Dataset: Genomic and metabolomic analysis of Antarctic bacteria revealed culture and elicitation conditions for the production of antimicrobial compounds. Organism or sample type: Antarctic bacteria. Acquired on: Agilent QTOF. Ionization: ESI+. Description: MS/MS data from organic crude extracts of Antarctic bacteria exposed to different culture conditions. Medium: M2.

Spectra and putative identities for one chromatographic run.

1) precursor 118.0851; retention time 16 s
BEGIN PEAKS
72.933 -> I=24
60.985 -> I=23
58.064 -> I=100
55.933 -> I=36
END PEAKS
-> The ion is C5H12NO2+. (p = 0.95).
Peaks: m/z 58.064 C3H8N+ (loss of C2H4O2)

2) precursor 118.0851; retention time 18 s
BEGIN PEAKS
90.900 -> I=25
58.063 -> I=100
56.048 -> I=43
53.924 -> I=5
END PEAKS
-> The ion is C5H12NO2+. (p = 0.90).
Peaks: m/z 56.048 C3H6N+ (loss of C2H6O2); m/z 58.063 C3H8N+ (loss of C2H4O2)

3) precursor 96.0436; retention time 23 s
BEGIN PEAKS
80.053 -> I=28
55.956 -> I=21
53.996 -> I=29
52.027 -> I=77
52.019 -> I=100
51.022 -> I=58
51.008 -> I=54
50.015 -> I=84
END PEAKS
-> C5H6NO+; most likely C5H5NO as [M+H]+. No structure assigned. (p = 0.94).
Structure candidates for C5H5NO [M+H]+, most likely first: 2-Pyridone, O=c1cccc[nH]1 22%; Pyridine-N-oxide, [O-][n+]1ccccc1 4%; 3-hydroxypyridine, Oc1cccnc1 4%; N-cyclopent-2-yn-1-ylidenehydroxylamine, ON=C1C#CCC1 4%; pyran-4-imine, N=c1ccocc1 4%; none of these 62%
Peaks: m/z 51.022 C4H3+ (loss of CH3NO); m/z 52.019 C3H2N+ (loss of C2H4O); m/z 53.996 C2NO+ (loss of C3H6)

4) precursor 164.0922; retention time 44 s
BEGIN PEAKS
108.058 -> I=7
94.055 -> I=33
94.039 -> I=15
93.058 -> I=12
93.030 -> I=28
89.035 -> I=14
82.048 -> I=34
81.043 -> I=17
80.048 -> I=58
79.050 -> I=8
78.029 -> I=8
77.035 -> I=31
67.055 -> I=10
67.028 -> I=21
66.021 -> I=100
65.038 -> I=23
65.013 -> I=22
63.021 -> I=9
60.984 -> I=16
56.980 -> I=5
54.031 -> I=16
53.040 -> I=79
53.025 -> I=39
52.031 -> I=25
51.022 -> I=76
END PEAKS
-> C7H10N5+; most likely C7H9N5 as [M+H]+. No structure assigned. (p = 0.91).
Peaks: m/z 51.022 C4H3+; m/z 65.013 C3HN2+ (loss of C4H9N3); m/z 67.028 C3H3N2+ (loss of C4H7N3); m/z 80.048 C5H6N+ (loss of C2H4N4); m/z 81.043 C4H5N2+ (loss of C3H5N3); m/z 94.039 C4H4N3+ (loss of C3H6N2)

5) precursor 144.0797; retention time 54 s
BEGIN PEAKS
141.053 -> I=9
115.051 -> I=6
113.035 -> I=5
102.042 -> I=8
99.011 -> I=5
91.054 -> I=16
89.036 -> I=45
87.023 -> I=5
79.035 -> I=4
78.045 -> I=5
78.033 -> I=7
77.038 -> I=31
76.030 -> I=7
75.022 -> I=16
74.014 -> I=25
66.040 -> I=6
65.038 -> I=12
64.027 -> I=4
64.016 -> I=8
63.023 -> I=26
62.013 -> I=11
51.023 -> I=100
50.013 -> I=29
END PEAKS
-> The ion is C10H10N+. (p = 1.00).
Peaks: m/z 51.023 C4H3+ (loss of C6H7N); m/z 63.023 C5H3+ (loss of C5H7N); m/z 65.038 C5H5+ (loss of C5H5N); m/z 77.038 C6H5+ (loss of C4H5N); m/z 78.033 C5H4N+ (loss of C5H6); m/z 91.054 C7H7+ (loss of C3H3N)

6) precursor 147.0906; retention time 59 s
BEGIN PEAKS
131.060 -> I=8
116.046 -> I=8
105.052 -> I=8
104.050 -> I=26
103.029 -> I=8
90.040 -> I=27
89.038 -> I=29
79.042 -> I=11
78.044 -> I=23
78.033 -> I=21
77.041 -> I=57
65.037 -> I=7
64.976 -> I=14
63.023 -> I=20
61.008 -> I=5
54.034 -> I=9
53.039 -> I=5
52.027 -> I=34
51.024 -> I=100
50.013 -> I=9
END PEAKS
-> C9H11N2+; most likely C9H10N2 as [M+H]+. No structure assigned. (p = 0.91).
Structure candidates for C9H10N2 [M+H]+, most likely first: Dimethylbenzimidazole, Cc1cc2nc[nH]c2cc1C 22%; none of these 78%
Peaks: m/z 51.024 C4H3+ (loss of C5H8N2); m/z 53.039 C4H5+ (loss of C5H6N2); m/z 63.023 C5H3+ (loss of C4H8N2); m/z 65.037 C5H5+ (loss of C4H6N2); m/z 78.033 C5H4N+ (loss of C4H7N); m/z 89.038 C7H5+ (loss of C2H6N2); m/z 104.050 C7H6N+ (loss of C2H5N); m/z 131.060 C8H7N2+ (loss of CH4)

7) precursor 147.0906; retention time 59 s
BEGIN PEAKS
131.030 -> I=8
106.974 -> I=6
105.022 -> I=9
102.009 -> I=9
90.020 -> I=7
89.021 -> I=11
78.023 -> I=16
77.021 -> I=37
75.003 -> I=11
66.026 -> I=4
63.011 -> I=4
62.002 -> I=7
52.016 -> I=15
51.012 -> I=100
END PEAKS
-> The ion is C9H11N2+. This ion alone may not settle the call. (p = 0.93).
Peaks: m/z 62.002 C4N+ (loss of C5H11N)

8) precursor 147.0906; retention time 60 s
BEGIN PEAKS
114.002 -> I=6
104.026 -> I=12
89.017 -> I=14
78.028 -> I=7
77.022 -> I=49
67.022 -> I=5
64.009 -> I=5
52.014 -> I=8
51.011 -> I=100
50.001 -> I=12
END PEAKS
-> The ion is C9H11N2+. This ion alone may not settle the call. (p = 0.93).
Peaks: m/z 50.001 C3N+ (loss of C6H11N)

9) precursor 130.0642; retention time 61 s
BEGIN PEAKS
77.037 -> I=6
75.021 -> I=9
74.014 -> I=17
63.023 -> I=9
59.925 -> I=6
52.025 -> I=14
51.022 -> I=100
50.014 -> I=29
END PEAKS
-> Level 2: Quinoline | C9H7N | [M+H]+ | c1ccc2ncccc2c1.
Peaks: m/z 51.022 C4H3+ (loss of C5H5N); m/z 63.023 C5H3+ (loss of C4H5N); m/z 77.037 C6H5+ phenyl

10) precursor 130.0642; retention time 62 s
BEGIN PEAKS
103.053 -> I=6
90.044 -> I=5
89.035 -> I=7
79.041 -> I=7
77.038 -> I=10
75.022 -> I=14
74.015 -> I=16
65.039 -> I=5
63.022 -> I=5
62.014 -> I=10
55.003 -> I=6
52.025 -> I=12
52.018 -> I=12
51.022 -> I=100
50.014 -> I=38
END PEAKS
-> Formula C9H7N, ion [M+H]+. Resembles Quinoline (c1ccc2ncccc2c1) but not peak for peak; possibly an isomer.
Peaks: m/z 51.022 C4H3+ (loss of C5H5N); m/z 63.022 C5H3+ (loss of C4H5N); m/z 77.038 C6H5+ (loss of C3H3N); m/z 103.053 C8H7+ (loss of HCN)

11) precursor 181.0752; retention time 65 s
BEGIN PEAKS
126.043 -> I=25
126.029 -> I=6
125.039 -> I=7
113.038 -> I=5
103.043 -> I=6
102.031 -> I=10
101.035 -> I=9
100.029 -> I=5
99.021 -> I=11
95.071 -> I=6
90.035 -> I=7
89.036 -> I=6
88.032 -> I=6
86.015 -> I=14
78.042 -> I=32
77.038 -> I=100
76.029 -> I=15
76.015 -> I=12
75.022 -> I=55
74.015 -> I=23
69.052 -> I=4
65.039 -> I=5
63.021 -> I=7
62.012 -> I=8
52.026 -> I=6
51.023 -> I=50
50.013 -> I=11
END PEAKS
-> The ion is C12H9N2+. (p = 0.96).
Peaks: m/z 51.023 C4H3+; m/z 63.021 C5H3+; m/z 65.039 C5H5+; m/z 77.038 C6H5+; m/z 113.038 C9H5+ (loss of C3H4N2)

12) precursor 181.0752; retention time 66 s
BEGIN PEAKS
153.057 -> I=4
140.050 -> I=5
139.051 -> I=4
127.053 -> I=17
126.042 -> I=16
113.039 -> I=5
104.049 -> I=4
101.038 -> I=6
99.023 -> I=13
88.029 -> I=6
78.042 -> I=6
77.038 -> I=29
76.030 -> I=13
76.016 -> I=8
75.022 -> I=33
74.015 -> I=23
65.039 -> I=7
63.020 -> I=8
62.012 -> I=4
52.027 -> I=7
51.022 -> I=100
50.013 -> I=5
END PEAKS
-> The ion is C12H9N2+. (p = 0.96).
Peaks: m/z 51.022 C4H3+; m/z 65.039 C5H5+; m/z 77.038 C6H5+; m/z 101.038 C8H5+ (loss of C4H4N2); m/z 104.049 C7H6N+ (loss of C5H3N); m/z 113.039 C9H5+ (loss of C3H4N2); m/z 127.053 C10H7+ (loss of C2H2N2); m/z 140.050 C10H6N+ (loss of C2H3N)

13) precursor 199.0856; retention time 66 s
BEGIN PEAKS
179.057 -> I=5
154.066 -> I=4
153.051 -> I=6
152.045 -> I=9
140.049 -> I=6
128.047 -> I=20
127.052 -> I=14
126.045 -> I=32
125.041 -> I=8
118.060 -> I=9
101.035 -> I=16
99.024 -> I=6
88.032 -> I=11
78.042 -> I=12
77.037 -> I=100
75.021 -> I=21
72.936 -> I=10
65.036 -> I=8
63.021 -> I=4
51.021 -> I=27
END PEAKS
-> The ion is C12H11N2O+. This ion alone may not settle the call. (p = 0.94).
Peaks: m/z 51.021 C4H3+; m/z 77.037 C6H5+; m/z 140.049 C10H6N+ (loss of C2H5NO); m/z 154.066 C11H8N+ (loss of CH3NO)

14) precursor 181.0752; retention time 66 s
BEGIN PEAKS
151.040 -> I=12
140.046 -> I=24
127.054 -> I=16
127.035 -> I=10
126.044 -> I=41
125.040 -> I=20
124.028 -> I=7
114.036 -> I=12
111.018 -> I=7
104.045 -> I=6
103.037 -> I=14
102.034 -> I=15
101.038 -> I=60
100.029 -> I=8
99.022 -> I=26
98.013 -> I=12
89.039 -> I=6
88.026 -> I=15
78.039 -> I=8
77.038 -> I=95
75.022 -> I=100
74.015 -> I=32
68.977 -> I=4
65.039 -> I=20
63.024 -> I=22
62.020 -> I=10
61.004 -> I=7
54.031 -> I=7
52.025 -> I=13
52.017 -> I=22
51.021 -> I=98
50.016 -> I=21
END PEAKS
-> The ion is C12H9N2+. (p = 0.96).
Peaks: m/z 51.021 C4H3+; m/z 52.017 C3H2N+; m/z 63.024 C5H3+; m/z 65.039 C5H5+; m/z 77.038 C6H5+; m/z 89.039 C7H5+ (loss of C5H4N2); m/z 101.038 C8H5+ (loss of C4H4N2); m/z 102.034 C7H4N+ (loss of C5H5N); m/z 127.054 C10H7+ (loss of C2H2N2)

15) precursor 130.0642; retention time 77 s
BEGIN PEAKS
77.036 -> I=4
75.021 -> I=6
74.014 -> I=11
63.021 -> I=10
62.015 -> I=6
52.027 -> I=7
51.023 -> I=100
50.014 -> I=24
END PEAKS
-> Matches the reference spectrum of Quinoline. Formula C9H7N, ion [M+H]+, structure c1ccc2ccccc2n1.
Peaks: m/z 51.023 C4H3+ (loss of C5H5N)

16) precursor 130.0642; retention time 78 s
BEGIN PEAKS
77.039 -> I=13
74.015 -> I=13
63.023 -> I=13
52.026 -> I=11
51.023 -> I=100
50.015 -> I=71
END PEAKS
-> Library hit: Quinoline; C9H7N; [M+H]+; c1ccc2ncccc2c1.
Peaks: m/z 51.023 C4H3+ (loss of C5H5N); m/z 63.023 C5H3+ (loss of C4H5N); m/z 77.039 C6H5+ phenyl

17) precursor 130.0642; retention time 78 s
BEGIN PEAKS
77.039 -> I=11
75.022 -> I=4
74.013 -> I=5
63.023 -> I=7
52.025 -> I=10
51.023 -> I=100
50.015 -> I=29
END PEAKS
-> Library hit: Quinoline; C9H7N; [M+H]+; c1ccc2ncccc2c1.
Peaks: m/z 51.023 C4H3+ (loss of C5H5N); m/z 63.023 C5H3+ (loss of C4H5N); m/z 77.039 C6H5+ phenyl

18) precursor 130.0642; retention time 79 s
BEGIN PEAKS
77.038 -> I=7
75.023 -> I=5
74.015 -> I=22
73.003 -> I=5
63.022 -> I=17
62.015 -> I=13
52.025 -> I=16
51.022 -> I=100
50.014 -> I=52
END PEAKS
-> C9H7N, seen as [M+H]+. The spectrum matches Quinoline, c1ccc2cccnc2c1 (MSI level 2).
Peaks: m/z 51.022 C4H3+ (loss of C5H5N); m/z 63.022 C5H3+ (loss of C4H5N); m/z 77.038 C6H5+ phenyl
